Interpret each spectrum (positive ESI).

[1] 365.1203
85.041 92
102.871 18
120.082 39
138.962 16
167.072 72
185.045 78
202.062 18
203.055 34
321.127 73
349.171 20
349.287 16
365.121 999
Unassigned. RT 88 s.

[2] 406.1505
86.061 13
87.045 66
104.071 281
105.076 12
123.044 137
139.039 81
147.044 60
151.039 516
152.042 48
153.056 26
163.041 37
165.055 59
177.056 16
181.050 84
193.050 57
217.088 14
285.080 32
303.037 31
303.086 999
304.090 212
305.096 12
Likely formula C20H23NO8 ([M+H]+, ion C20H24NO8+). Class: Flavonoids. RT 90 s.
Candidates for C20H23NO8 [M+H]+, with the chance of each: O=C(O)CCCNCc1c(O)cc(O)c2c1OC(c1ccc(O)c(O)c1)C(O)C2 (in silico), p=0.20 | other, p=0.80
Peak assignments: 303.086 C16H15O6+ loss of C4H9NO2 | 193.050 C10H9O4+ | 181.050 C9H9O4+ | 165.055 C9H9O3+ | 151.039 C8H7O3+ | 147.044 C9H7O2+ | 139.039 C7H7O3+ | 123.044 C7H7O2+ | 104.071 C4H10NO2+ | 87.045 C4H7O2+

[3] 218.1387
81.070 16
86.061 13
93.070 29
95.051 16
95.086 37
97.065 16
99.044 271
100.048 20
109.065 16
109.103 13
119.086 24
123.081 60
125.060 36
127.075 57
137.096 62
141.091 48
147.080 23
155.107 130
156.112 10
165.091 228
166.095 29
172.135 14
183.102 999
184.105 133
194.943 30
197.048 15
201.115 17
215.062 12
Likely formula C10H16O4 ([M+NH4]+, ion C10H20NO4+). RT 90 s.
Candidates for C10H16O4 [M+NH4]+, with the chance of each: 6,9-dioxo-decanoic acid, CC(=O)CCC(=O)CCCCC(=O)O, p=0.18 | other, p=0.82
Peak assignments: 183.102 C10H15O3+ loss of H2O + NH3 | 165.091 C10H13O2+ loss of 2 H2O + NH3 | 155.107 C9H15O2+ loss of CH5NO2 | 141.091 C8H13O2+ loss of C2H7NO2 | 137.096 C9H13O+ loss of CH7NO3 | 127.075 C7H11O2+ loss of C3H9NO2 | 99.044 C5H7O2+ loss of C5H13NO2

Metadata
Listed for the study as a whole: Homo sapiens, environmental samples
Acquired on: Orbitrap (Q-Exactive)
Preparation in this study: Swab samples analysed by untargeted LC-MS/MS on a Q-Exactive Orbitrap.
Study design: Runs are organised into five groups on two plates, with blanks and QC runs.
Material: swab
